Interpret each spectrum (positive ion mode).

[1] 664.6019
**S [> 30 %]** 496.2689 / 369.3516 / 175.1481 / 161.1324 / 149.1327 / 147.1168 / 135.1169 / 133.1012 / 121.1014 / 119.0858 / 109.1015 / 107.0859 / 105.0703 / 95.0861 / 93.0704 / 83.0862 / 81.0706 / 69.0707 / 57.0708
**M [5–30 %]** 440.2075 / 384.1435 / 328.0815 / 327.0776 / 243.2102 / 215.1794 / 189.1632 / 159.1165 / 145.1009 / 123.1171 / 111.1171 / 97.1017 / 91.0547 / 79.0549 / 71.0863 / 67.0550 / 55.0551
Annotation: [M+NH4]+ of CE 18:3, C45H74O2 (rule-based lipid annotation). Retention 23.8 min.
Peak formulas, by exact mass: 55.0551 C4H7+; 57.0708 C4H9+; 67.0550 C5H7+; 69.0707 C5H9+; 71.0863 C5H11+; 79.0549 C6H7+; 81.0706 C6H9+; 83.0862 C6H11+; 91.0547 C7H7+; 93.0704 C7H9+; 95.0861 C7H11+; 97.1017 C7H13+; 105.0703 C8H9+; 107.0859 C8H11+; 109.1015 C8H13+; 111.1171 C8H15+; 119.0858 C9H11+; 145.1009 C11H13+; 149.1327 C11H17+; 161.1324 C12H17+; 175.1481 C13H19+; 215.1794 C16H23+

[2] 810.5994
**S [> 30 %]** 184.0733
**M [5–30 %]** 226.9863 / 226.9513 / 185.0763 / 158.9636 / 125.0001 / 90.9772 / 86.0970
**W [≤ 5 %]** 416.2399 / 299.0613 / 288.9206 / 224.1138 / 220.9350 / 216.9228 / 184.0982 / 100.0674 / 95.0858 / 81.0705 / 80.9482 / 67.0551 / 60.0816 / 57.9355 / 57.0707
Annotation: PC 38:4, C46H84NO8P, [M+H]+; phosphatidylcholine by its class-specific fragments. Retention 24.1 min.
Peak formulas, by exact mass: 81.0705 C6H9+; 86.0970 C5H12N+

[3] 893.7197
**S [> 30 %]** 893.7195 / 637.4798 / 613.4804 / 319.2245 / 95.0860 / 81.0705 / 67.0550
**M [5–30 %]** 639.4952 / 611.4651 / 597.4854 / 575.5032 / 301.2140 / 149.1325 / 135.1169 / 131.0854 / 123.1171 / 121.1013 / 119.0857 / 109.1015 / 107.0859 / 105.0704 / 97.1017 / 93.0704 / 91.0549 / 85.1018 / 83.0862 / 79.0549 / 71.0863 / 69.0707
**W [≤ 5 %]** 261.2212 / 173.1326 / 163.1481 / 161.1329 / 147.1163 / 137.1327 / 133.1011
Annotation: Best ion formula, uncertain: C55H98NaO7+. Retention 23.2 min.
Peak formulas, by exact mass: 67.0550 C5H7+; 69.0707 C5H9+; 71.0863 C5H11+; 79.0549 C6H7+; 81.0705 C6H9+; 83.0862 C6H11+; 85.1018 C6H13+; 91.0549 C7H7+; 93.0704 C7H9+; 95.0860 C7H11+; 97.1017 C7H13+; 105.0704 C8H9+; 107.0859 C8H11+; 109.1015 C8H13+; 119.0857 C9H11+; 131.0854 C10H11+; 137.1327 C10H17+; 149.1325 C11H17+; 161.1329 C12H17+; 163.1481 C12H19+; 173.1326 C13H17+; 301.2140 C18H30NaO2+; 319.2245 C18H32NaO3+; 575.5032 C35H68NaO4+; 611.4651 C37H64NaO5+; 893.7195 C55H98NaO7+ (precursor)

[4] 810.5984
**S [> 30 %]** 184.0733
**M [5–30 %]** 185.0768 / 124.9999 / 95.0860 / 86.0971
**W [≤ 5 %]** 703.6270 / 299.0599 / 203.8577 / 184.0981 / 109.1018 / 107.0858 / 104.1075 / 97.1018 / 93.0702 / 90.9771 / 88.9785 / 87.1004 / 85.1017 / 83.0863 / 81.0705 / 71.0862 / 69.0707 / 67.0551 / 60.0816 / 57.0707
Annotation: PC 38:4, C46H84NO8P, [M+H]+; phosphatidylcholine by its class-specific fragments. Retention 23.5 min.
Peak formulas, by exact mass: 67.0551 C5H7+; 71.0862 C5H11+; 81.0705 C6H9+; 86.0971 C5H12N+; 95.0860 C7H11+

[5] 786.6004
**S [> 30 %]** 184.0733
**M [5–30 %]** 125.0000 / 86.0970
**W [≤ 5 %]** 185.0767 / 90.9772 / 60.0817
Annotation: Fragments are those of a phosphatidylcholine. Mass fits PC 36:2, C44H84NO8P, as [M+H]+. Retention 22.9 min.
Peak formulas, by exact mass: 60.0817 C3H10N+; 86.0970 C5H12N+

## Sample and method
Study organism: Homo sapiens
Acquired on: Q Exactive Plus
Data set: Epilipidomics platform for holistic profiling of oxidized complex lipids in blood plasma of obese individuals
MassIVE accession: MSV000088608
